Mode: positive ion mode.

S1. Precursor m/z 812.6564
DOMINANT (over 50%)	184.073 [C5H15NO4P+]
MAJOR (20 to 50%)	185.076
MINOR (5 to 20%)	186.077 810.002
TRACE (up to 5%)	124.999 810.601
-> Formula only (level 4): ion C47H91NO7P+; adduct uncertain. Elutes at 416 s.

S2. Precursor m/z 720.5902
DOMINANT (over 50%)	720.591 [precursor]
MAJOR (20 to 50%)	184.073 [C5H15NO4P+] 264.269 [C18H34N+]
TRACE (up to 5%)	252.269 [C17H34N+] 270.280 282.279 [C18H36NO+] 516.512 534.522 [C35H68NO2+] 579.532 718.291
-> [M+H]+ of PC O-32:0, C40H82NO7P (rule-based lipid annotation). Elutes at 431 s.

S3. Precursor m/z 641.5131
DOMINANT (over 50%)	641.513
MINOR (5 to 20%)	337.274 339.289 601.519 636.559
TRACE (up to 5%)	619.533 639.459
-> Likely formula C39H70O5 ([M+Na]+, ion C39H70NaO5+). Elutes at 463 s.

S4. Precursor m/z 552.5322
DOMINANT (over 50%)	264.268 [C18H34N+] 534.525 [C35H68NO2+] 552.533 [precursor]
MINOR (5 to 20%)	282.280 [C18H36NO+] 474.490
TRACE (up to 5%)	507.476 516.513
-> Ion formula C35H70NO3+; adduct and structure open. Class: Sphingolipids. Elutes at 473 s.

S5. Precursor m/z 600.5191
DOMINANT (over 50%)	264.269 [C18H34N+] 439.378 [C27H51O4+] 552.534 600.523 [precursor]
MAJOR (20 to 50%)	327.251 [C19H35O4+] 383.319 534.524
MINOR (5 to 20%)	133.086 282.281 [C18H36NO+] 411.358 415.257 495.435 534.551 552.423 583.445
TRACE (up to 5%)	57.072 127.112 [C8H15O+] 239.241 299.221 355.280 467.391 516.510 532.805
-> Ion formula C35H70NO6+; adduct and structure open. Class: Glycerolipids. Elutes at 473 s.

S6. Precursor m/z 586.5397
DOMINANT (over 50%)	313.275 [C19H37O3+] 538.397 551.505 [C35H67O4+]
MAJOR (20 to 50%)	413.265 480.513 [C32H66NO+] 586.541 [precursor]
MINOR (5 to 20%)	391.297 503.490 538.565
TRACE (up to 5%)	87.044 239.229 257.251 341.306 391.265 391.279
-> Ion formula C35H72NO5+; adduct and structure open. Elutes at 478 s.

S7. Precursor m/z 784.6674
DOMINANT (over 50%)	643.597 766.658 [C46H88NO7+]
MAJOR (20 to 50%)	264.269 [C18H34N+] 604.602 [C40H78NO2+] 756.590
MINOR (5 to 20%)	184.072 [C9H12O4+•] 337.273 [C21H37O3+] 420.323 586.591 [C40H76NO+] 622.615 [C40H80NO3+] 641.588 [C43H77O3+] 642.589 725.513
TRACE (up to 5%)	219.174 [C15H23O+] 339.288 [C21H39O3+] 551.507 574.590 579.533 601.517 615.572 627.539 662.578
-> Lipid HexCer 40:1;O2 (C46H89NO8, [M+H]+); chains and positions are not fixed. Elutes at 479 s.

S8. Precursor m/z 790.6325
DOMINANT (over 50%)	790.633 [precursor]
MAJOR (20 to 50%)	184.073 [C5H15NO4P+]
MINOR (5 to 20%)	766.653 784.590
TRACE (up to 5%)	264.267 [C18H34N+] 586.594 601.518 604.601 [C40H78NO2+] 643.597 725.509 756.586 784.659 788.111
-> Fragments are those of a phosphatidylcholine. Mass fits PC 36:0, C44H88NO8P, as [M+H]+. Elutes at 479 s.

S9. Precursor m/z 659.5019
DOMINANT (over 50%)	603.536 [C39H71O4+] 659.502 [precursor]
MINOR (5 to 20%)	413.267 [C21H42KO5+] 515.407 603.460 603.591
TRACE (up to 5%)	247.244 329.219 532.386 532.443 603.609
-> Tentative composition C39H72KO5+. Elutes at 489 s.

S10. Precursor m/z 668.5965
DOMINANT (over 50%)	668.594 [precursor]
MAJOR (20 to 50%)	553.454 576.536 589.533 628.602
MINOR (5 to 20%)	262.253 [C18H32N+] 264.269 [C18H34N+] 589.450 610.595 [C42H76NO+] 646.536 646.604
TRACE (up to 5%)	252.267 280.263 282.280 [C18H36NO+] 589.420 598.603 646.498 646.622 646.633 646.654 650.636 650.664
-> Likely formula C42H79NO3 ([M+Na]+, ion C42H79NNaO3+). Class: Sphingolipids. Elutes at 492 s.

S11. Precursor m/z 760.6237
DOMINANT (over 50%)	619.604 [C41H79O3+]
MAJOR (20 to 50%)	184.073 [C5H15NO4P+]
MINOR (5 to 20%)	628.550 666.641 [C42H84NO4+]
TRACE (up to 5%)	311.294 467.413 [C29H55O4+]
-> Ion formula C43H87NO7P+; adduct and structure open. Class: Glycerophospholipids. Elutes at 503 s.

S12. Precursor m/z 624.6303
DOMINANT (over 50%)	606.618 [C40H80NO2+] 624.630 [precursor]
MAJOR (20 to 50%)	589.556
MINOR (5 to 20%)	284.294 [C18H38NO+] 337.274 340.357 [C22H46NO+] 607.567
TRACE (up to 5%)	245.226 263.235 266.283 [C18H36N+] 302.306 339.289 475.296 492.406 588.607 [C40H78NO+]
-> Ion formula C40H82NO3+; adduct and structure open. Elutes at 523 s.

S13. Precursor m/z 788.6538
DOMINANT (over 50%)	184.073 [C5H15NO4P+] 647.633 [C43H83O3+]
MAJOR (20 to 50%)	705.502
MINOR (5 to 20%)	369.354 [C27H45+] 703.560 [C40H80O7P+] 722.513
TRACE (up to 5%)	185.076 722.590 722.625
-> Ion formula C45H91NO7P+; adduct and structure open. Class: Glycerophospholipids. Elutes at 532 s.

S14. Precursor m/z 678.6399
DOMINANT (over 50%)	643.604 [C43H79O3+] 661.614 [C43H81O4+] 678.645 [precursor]
MAJOR (20 to 50%)	337.274 [C21H37O3+]
MINOR (5 to 20%)	580.540 618.184 660.665 661.448
TRACE (up to 5%)	263.236 339.290 [C21H39O3+] 619.190
-> Likely formula C43H80O4 ([M+NH4]+, ion C43H84NO4+). Class: Glycerolipids. Elutes at 549 s.

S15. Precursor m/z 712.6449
DOMINANT (over 50%)	439.378 [C27H51O4+] 712.645 [precursor]
MAJOR (20 to 50%)	478.390 495.440 [C31H59O4+] 551.503 [C35H67O4+]
MINOR (5 to 20%)	143.016 329.214 411.345 [C25H47O4+] 467.410 [C29H55O4+] 515.416 523.472 [C33H63O4+] 532.440 579.536 [C37H71O4+]
TRACE (up to 5%)	239.238 391.287 394.010 413.265 413.290 443.275 444.079 525.071 652.239
-> Ion formula C43H86NO6+; adduct and structure open. Class: Glycerolipids. Elutes at 573 s.

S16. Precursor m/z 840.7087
DOMINANT (over 50%)	758.569 790.693 [C49H92NO6+] 840.708 [precursor]
MAJOR (20 to 50%)	491.410 [C31H55O4+] 493.425 [C31H57O4+] 601.517 [C39H69O4+]
MINOR (5 to 20%)	184.073 517.429 [C33H57O4+] 519.444 543.440 [C35H59O4+] 545.453 [C35H61O4+] 547.472 [C35H63O4+] 569.454 [C37H61O4+] 573.481 575.501 [C37H67O4+] 603.538 790.636 823.690
TRACE (up to 5%)	337.275 339.284 495.434 541.428 571.469 597.487 [C39H65O4+] 599.517 601.552 625.525 758.633 763.507 773.685 775.545 790.576
-> Ion formula C53H94NO6+; adduct and structure open. Elutes at 582 s.

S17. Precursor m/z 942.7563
DOMINANT (over 50%)	942.758 [precursor]
MINOR (5 to 20%)	597.489 [C39H65O4+] 621.488 [C41H65O4+] 623.503 [C41H67O4+] 871.680 [C57H91O6+] 871.747 [C58H97NO4+•]
TRACE (up to 5%)	203.179 [C15H23+] 269.226 [C20H29+] 287.238 [C20H31O+] 311.257 [C19H35O3+] 335.259 [C21H35O3+] 337.274 [C21H37O3+] 361.276 571.470 [C37H63O4+] 573.482 595.469 [C39H63O4+] 599.503 [C39H67O4+] 601.516 [C39H69O4+] 645.485 [C43H65O4+] 647.504 [C43H67O4+] 671.505 [C45H67O4+] 854.720 868.741 925.735 [C61H97O6+] 939.730
-> Ion formula C61H100NO6+; adduct and structure open. Class: Glycerolipids. Elutes at 591 s.

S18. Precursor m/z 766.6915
DOMINANT (over 50%)	766.694 [precursor]
MAJOR (20 to 50%)	467.410 [C29H55O4+] 493.427 [C31H57O4+] 577.519 [C37H69O4+]
MINOR (5 to 20%)	439.380 [C27H51O4+] 495.440 [C31H59O4+] 521.458 [C33H61O4+] 523.474 [C33H63O4+] 549.489 [C35H65O4+] 740.678 [C45H90NO6+]
TRACE (up to 5%)	239.235 265.250 465.393 507.450 551.506 [C35H67O4+] 579.537 [C37H71O4+] 740.536 740.578
-> Ion formula C47H92NO6+; adduct and structure open. Class: Glycerolipids. Elutes at 592 s.

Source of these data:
Sample origin: Mus musculus
Run details: material: plasma; treatment: maternal Western diet plus BPA; time: 10 months
Project: Metabolomics Workbench ST000670 - GNPS - Exposure to high fat diets and bisphenol
Keywords: Metabolomics Workbench, ST000670, MS analysis
Repository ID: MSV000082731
